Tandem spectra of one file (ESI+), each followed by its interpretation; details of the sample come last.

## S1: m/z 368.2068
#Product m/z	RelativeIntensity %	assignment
333.1708	100	C19H25O5+ (H2O + NH3 lost)
351.1818	99
305.1760	57	C18H25O4+ (CH5NO2 lost)
287.1652	48	C18H23O3+ (CH7NO3 lost)
319.1555	48
273.1497	47	C17H21O3+ (C2H9NO3 lost)
301.1449	38
315.1602	38	C19H23O4+ (2 H2O + NH3 lost)
255.1390	32	C17H19O2+
245.1539	30	C16H21O2+
291.1606	29
351.1439	27
333.2072	27
259.1339	26	C16H19O3+
227.1432	24	C16H19O+
259.1704	23	C17H23O2+
315.1970	23
231.1382	23	C15H19O2+
133.1012	22	C10H13+
213.1273	21
305.1395	20	C17H21O5+ (C2H9NO lost)
368.2089	18	precursor
171.1172	18	C13H15+
277.1447	17
107.0856	17	C8H11+
185.1326	17	C14H17+
217.1226	17	C14H17O2+
245.1176	17
Ion C19H30NO6+, likely [M+NH4]+ of C19H26O6; structure open. tR 7.8 min.

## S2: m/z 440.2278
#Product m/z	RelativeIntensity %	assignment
405.1912	100	C22H29O7+ (H2O + NH3 lost)
345.1704	82	C20H25O5+ (C2H9NO3 lost)
373.1648	78	C21H25O6+ (CH9NO2 lost)
391.1759	76	C21H27O7+ (CH7NO lost)
423.2081	56
327.1593	51	C20H23O4+
377.1967	51	C21H29O6+ (CH5NO2 lost)
359.1862	46	C21H27O5+ (CH7NO3 lost)
387.1776	45
313.1433	44	C19H21O4+
285.1490	44
299.1643	43	C19H23O3+
331.1543	37	C19H23O5+
345.1331	34	C19H21O6+ (C3H13NO2 lost)
355.1541	34	C21H23O5+ (CH11NO3 lost)
363.1812	34	C20H27O6+ (C2H7NO2 lost)
317.1751	33	C19H25O4+
281.1540	32	C19H21O2+
267.1382	31
271.1332	31
363.1431	31
299.1283	29
229.1437	28	C12H21O4+
107.0856	28	C8H11+
359.1486	27	C20H23O6+ (C2H11NO2 lost)
285.1128	27
243.1381	27	C16H19O2+
159.1170	27	C12H15+
Ion C22H34NO8+, likely [M+NH4]+ of C22H30O8; structure open. tR 7.9 min.

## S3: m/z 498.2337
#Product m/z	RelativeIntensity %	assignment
192.1382	100	C12H18NO+
403.1722	68
463.1874	62
449.1815	60	C23H29O9+ (CH7NO lost)
99.0442	59	C5H7O2+
431.1632	52
385.1628	43
109.0649	41	C7H9O+
133.1013	41	C10H13+
417.1917	40	C23H29O7+ (CH7NO3 lost)
371.1488	38	C21H23O6+
119.0854	38	C9H11+
325.1433	35
121.1013	35	C9H13+
107.0857	35	C8H11+
343.1545	35
353.1380	34	C21H21O5+
357.1695	34	C21H25O5+
481.2019	33
161.0969	33	C11H13O+
105.0699	32	C8H9+
123.0806	32	C8H11O+
83.0493	32	C5H7O+
227.1077	32	C15H15O2+
95.0856	32	C7H11+
413.1501	31
135.0805	31	C9H11O+
385.2096	31	C19H31NO7+•
Ion formula C24H36NO10+; adduct and structure open. tR 7.9 min.

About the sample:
Source given for the study: environmental samples
Acquired on: Q Exactive
Study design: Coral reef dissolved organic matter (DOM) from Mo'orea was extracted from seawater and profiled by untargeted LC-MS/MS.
Material: seawater DOM (PPL extract)
Method: Q Exactive LC-MS/MS, PPL extract
Setting: coral reef, Mo'orea
Project: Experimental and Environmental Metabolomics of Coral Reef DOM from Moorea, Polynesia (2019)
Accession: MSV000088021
